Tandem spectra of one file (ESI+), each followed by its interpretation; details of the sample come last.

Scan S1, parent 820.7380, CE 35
521.4555 (999, C33H61O4+), 549.4852 (749, C35H65O4+), 547.4689 (701, C35H63O4+), 133.0858 (382), 479.1218 (316), 698.9921 (296), 95.0851 (272, C7H11+), 143.0505 (215), 151.8188 (203), 144.9258 (197), 89.0595 (191), 100.0013 (162), 97.1003 (157, C7H13+), 103.8763 (151), 96.8580 (140)
Level 3: TG 48:2 | C51H94O6 | [M+NH4]+. Only the total of carbons and double bonds is known. Retention time: 865 s.

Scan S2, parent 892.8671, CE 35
593.5851 (999, C39H77O3+), 619.6018 (905, C41H79O3+), 591.5695 (619, C39H75O3+), 565.5534 (548, C37H73O3+), 605.5507 (409), 563.5387 (385, C37H71O3+), 537.5288 (150), 323.7353 (143), 886.9210 (137), 799.0455 (132), 177.1113 (125), 370.0487 (122), 251.8198 (110), 176.0112 (104), 218.2336 (103), 113.0369 (97), 139.8498 (96), 173.8441 (86), 104.0976 (72)
Best ion formula, uncertain: C57H114NO5+. Retention time: 873 s.

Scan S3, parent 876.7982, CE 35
577.5178 (999, C37H69O4+), 603.5333 (502, C39H71O4+), 575.5012 (45, C37H67O4+), 133.0856 (37), 576.5093 (36), 95.0854 (34), 97.1009 (31), 579.5294 (31)
[M+NH4]+ of TG 52:2, C55H102O6 (rule-based lipid annotation). Retention time: 861 s.

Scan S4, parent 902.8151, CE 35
603.5337 (999, C39H71O4+), 95.0851 (61, C7H11+), 109.1009 (51, C8H13+), 602.5227 (51), 265.2524 (48, C18H33O+), 605.5439 (44), 121.1008 (43, C9H13+), 601.5145 (34), 133.0855 (33), 135.1164 (31)
[M+NH4]+ of TG 54:3, C57H104O6 (rule-based lipid annotation). Retention time: 863 s.

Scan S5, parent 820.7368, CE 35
549.4867 (999, C35H65O4+), 521.4561 (922, C33H61O4+), 89.0594 (914), 133.0856 (797), 177.1115 (631), 635.3797 (389), 248.0216 (383), 542.0616 (377), 711.9980 (368), 434.1063 (321), 719.9347 (315), 295.9241 (297), 198.1470 (271), 214.0758 (267), 95.0850 (176, C7H11+)
Best ion formula, uncertain: C51H98NO6+. Retention time: 874 s.

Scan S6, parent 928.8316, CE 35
629.5485 (999, C41H73O4+), 601.5193 (660, C39H69O4+), 631.5662 (557, C41H75O4+), 603.5322 (503, C39H71O4+), 910.6547 (301), 227.2003 (203, C14H27O2+), 601.4121 (202), 583.6623 (198), 287.2285 (172), 293.2105 (170, C18H29O3+), 306.8484 (166), 202.9986 (161), 135.1787 (132)
Level 3: TG 56:4 | C59H106O6 | [M+NH4]+. Retention time: 868 s.

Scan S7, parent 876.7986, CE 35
577.5175 (999, C37H69O4+), 603.5330 (516, C39H71O4+), 95.0851 (90, C7H11+), 265.2520 (54, C18H33O+), 109.1008 (52, C8H13+), 576.5046 (51), 575.5035 (50, C37H67O4+), 133.0854 (42), 121.1008 (41, C9H13+), 605.5433 (38), 135.1161 (35), 579.5279 (34)
triacylglycerol; TG 52:2; C55H102O6; [M+NH4]+. Retention time: 875 s.

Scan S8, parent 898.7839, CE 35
601.5181 (999, C39H69O4+), 599.5023 (785, C39H67O4+), 95.0852 (156, C7H11+), 603.5334 (76, C39H71O4+), 263.2364 (75, C18H31O+), 123.1165 (74, C9H15+), 93.0696 (73, C7H9+), 339.2905 (70), 881.7553 (64, C57H101O6+ loss of NH3), 561.3202 (64), 289.2525 (63, C20H33O+), 135.1164 (59, C10H15+), 299.7833 (58), 484.3986 (55, C28H54NO5+), 540.0816 (55), 121.9034 (50), 109.1009 (46, C8H13+), 225.0323 (46), 172.8138 (44), 107.0853 (43, C8H11+), 121.1010 (42, C9H13+), 151.8807 (40), 149.0864 (37), 138.8423 (37), 127.9821 (32)
Ion C57H104NO6+, likely [M+NH4]+ of C57H100O6; structure open. Likely class: Glycerolipids. Confidence 0.97. Retention time: 871 s.

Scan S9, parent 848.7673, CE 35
549.4868 (999, C35H65O4+), 575.5019 (640, C37H67O4+), 577.5178 (521, C37H69O4+), 603.5345 (211, C39H71O4+), 186.0577 (175), 551.5021 (141, C35H67O4+), 95.0851 (120, C7H11+), 133.0855 (105), 109.1008 (76, C8H13+), 89.0593 (68), 635.3809 (52), 121.1007 (47, C9H13+), 681.1126 (44), 570.2608 (44), 389.3738 (39), 105.0698 (36), 135.1166 (32), 123.1165 (30)
Level 3: TG 50:2 | C53H98O6 | [M+NH4]+. Retention time: 871 s.

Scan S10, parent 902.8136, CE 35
603.5331 (999, C39H71O4+), 602.5209 (57), 601.5165 (51, C39H69O4+), 605.5448 (45), 135.1164 (39), 265.2518 (38), 95.0851 (37), 133.0857 (35), 121.1008 (35), 247.2418 (35)
triacylglycerol; TG 54:3; C57H104O6; [M+NH4]+. Retention time: 875 s.

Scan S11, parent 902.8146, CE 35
603.5333 (999, C39H71O4+), 602.5216 (57), 601.5181 (56, C39H69O4+), 605.5457 (51), 265.2520 (45, C18H33O+), 95.0851 (41, C7H11+)
[M+NH4]+ of TG 54:3, C57H104O6 (rule-based lipid annotation). Retention time: 869 s.

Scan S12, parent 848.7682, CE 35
549.4871 (999, C35H65O4+), 575.5027 (839, C37H67O4+), 577.5176 (500, C37H69O4+), 603.5337 (195, C39H71O4+), 551.5018 (136, C35H67O4+), 95.0850 (120, C7H11+), 109.1006 (74, C8H13+), 135.1162 (60, C10H15+), 121.1006 (57, C9H13+), 97.1006 (46, C7H13+), 123.1163 (43, C9H15+), 265.2519 (42, C18H33O+), 548.4741 (30)
Lipid: TG 50:2 (C53H98O6, [M+NH4]+). Retention time: 868 s.

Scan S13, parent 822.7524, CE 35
549.4873 (999, C35H65O4+), 523.4716 (646, C33H63O4+), 577.5179 (439, C37H69O4+), 551.5007 (201, C35H67O4+), 89.0594 (172), 95.0852 (139, C7H11+), 133.0855 (122), 749.7672 (72), 270.9443 (71), 508.5119 (67), 298.7254 (62), 109.1008 (62, C8H13+), 628.5192 (60), 199.0033 (60), 121.1011 (60, C9H13+), 302.2270 (55), 177.1117 (55), 97.1007 (54, C7H13+), 155.8864 (51), 122.9517 (43), 89.0621 (33)
Lipid: TG 48:1 (C51H96O6, [M+NH4]+). Retention time: 864 s.

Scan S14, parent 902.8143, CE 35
603.5333 (999, C39H71O4+), 605.5435 (64), 601.5173 (53, C39H69O4+), 121.1008 (48, C9H13+), 95.0851 (46, C7H11+), 602.5234 (46), 135.1164 (39), 265.2517 (34), 109.1007 (34)
triacylglycerol; TG 54:3; C57H104O6; [M+NH4]+. Retention time: 872 s.

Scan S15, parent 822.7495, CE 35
549.4865 (999, C35H65O4+), 523.4707 (724, C33H63O4+), 577.5161 (496, C37H69O4+), 89.0593 (468), 133.0856 (250), 551.5020 (161, C35H67O4+), 443.6967 (145), 391.9984 (120), 229.0354 (115), 197.7894 (107), 128.1570 (96), 95.0851 (92, C7H11+), 119.1141 (80), 109.1009 (71, C8H13+), 89.0618 (70), 97.1010 (66, C7H13+), 93.0260 (55)
Ion C51H100NO6+, likely [M+NH4]+ of C51H96O6; structure open. Confidence 0.98. Retention time: 872 s.

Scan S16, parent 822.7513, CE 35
549.4872 (999, C35H65O4+), 577.5182 (527, C37H69O4+), 523.4713 (515, C33H63O4+), 551.5020 (219, C35H67O4+), 95.0852 (110, C7H11+), 89.0595 (95), 133.0855 (80), 123.1165 (53, C9H15+), 521.4576 (48), 822.7622 (47), 657.9062 (46), 514.8757 (46), 177.1113 (43), 109.1009 (41, C8H13+), 239.2361 (41, C16H31O+), 97.1007 (39), 291.8087 (36), 204.2303 (35), 217.0283 (34), 310.3142 (33), 168.1943 (32), 121.1008 (30)
triacylglycerol; TG 48:1; C51H96O6; [M+NH4]+. Retention time: 868 s.

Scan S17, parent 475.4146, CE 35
107.0488 (999, C7H7O+), 149.0596 (307, C9H9O2+), 163.1114 (182, C11H15O+), 451.7444 (157), 260.9831 (148), 157.8607 (133)
Ion C31H55O3+, likely [M+H]+ of C31H54O3; structure open. Likely class: Fatty Acyls. Confidence 0.94. Retention time: 873 s.
Ranked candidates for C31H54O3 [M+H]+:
- octadecyl 3-(3-tert-butyl-4-hydroxyphenyl)propanoate, CCCCCCCCCCCCCCCCCCOC(=O)CCc1ccc(O)c(C(C)(C)C)c1, p=0.53
- tetradecyl 3-(3,5-ditert-butyl-4-hydroxyphenyl)propanoate, CCCCCCCCCCCCCCOC(=O)CCc1cc(C(C)(C)C)c(O)c(C(C)(C)C)c1, p=0.04
- other, p=0.43

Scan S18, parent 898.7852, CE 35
599.5013 (999, C39H67O4+), 601.5176 (925, C39H69O4+), 678.2700 (191), 243.1107 (188), 573.0460 (183), 199.0014 (174), 588.5067 (169), 385.4569 (168), 228.8702 (162), 109.1008 (148, C8H13+), 189.0866 (144), 173.1640 (134), 135.9930 (131), 109.0275 (109, C6H5O2+)
Ion C57H104NO6+, likely [M+NH4]+ of C57H100O6; structure open. Likely class: Glycerolipids. Confidence 1.00. Retention time: 874 s.

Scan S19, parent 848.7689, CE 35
549.4872 (999, C35H65O4+), 575.5027 (782, C37H67O4+), 577.5182 (521, C37H69O4+), 603.5342 (201, C39H71O4+), 551.5025 (150, C35H67O4+), 186.0579 (121), 133.0854 (45), 95.0854 (43, C7H11+), 121.1009 (35), 576.5076 (34), 265.2518 (32)
Level 3: TG 50:2 | C53H98O6 | [M+NH4]+. Retention time: 863 s.

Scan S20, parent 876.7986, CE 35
577.5174 (999, C37H69O4+), 603.5334 (519, C39H71O4+), 95.0851 (65, C7H11+), 133.0855 (61), 576.5071 (57), 575.5019 (47, C37H67O4+), 579.5253 (46), 265.2517 (41, C18H33O+), 109.1008 (40, C8H13+), 859.6321 (35), 121.1008 (31)
Level 3: TG 52:2 | C55H102O6 | [M+NH4]+. Retention time: 872 s.

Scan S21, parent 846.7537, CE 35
575.5023 (999, C37H67O4+), 547.4713 (675, C35H63O4+), 549.4873 (573, C35H65O4+), 573.4879 (291, C37H65O4+), 218.8053 (155), 135.1165 (149, C10H15+), 341.1523 (140), 148.8749 (136), 95.0852 (124, C7H11+), 218.8192 (121), 174.0606 (116), 164.1217 (106), 109.1006 (101, C8H13+), 102.9761 (98), 117.9488 (92), 120.9846 (80), 95.9389 (73)
triacylglycerol; TG 50:3; C53H96O6; [M+NH4]+. Retention time: 862 s.

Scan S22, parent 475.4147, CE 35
107.0489 (999, C7H7O+), 149.0595 (513, C9H9O2+), 163.1115 (272, C11H15O+), 260.8775 (214), 438.1739 (200), 242.1375 (190), 144.9362 (172), 132.0205 (166)
Ion C31H55O3+, likely [M+H]+ of C31H54O3; structure open. Likely class: Fatty Acyls. Confidence 0.93. Retention time: 863 s.
Ranked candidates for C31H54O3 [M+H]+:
- octadecyl 3-(3-tert-butyl-4-hydroxyphenyl)propanoate, CCCCCCCCCCCCCCCCCCOC(=O)CCc1ccc(O)c(C(C)(C)C)c1, p=0.48
- other, p=0.52

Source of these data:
Species: Homo sapiens
Acquired on: Obitrap ID-X Tribrid
Sample: time: 2-10 days (fresh, pre-placement); decomposition stage: Fresh; material: tibial bone; method: reversed-phase C18, positive ESI, lipidomics; clinical group: deceased body donor
Project: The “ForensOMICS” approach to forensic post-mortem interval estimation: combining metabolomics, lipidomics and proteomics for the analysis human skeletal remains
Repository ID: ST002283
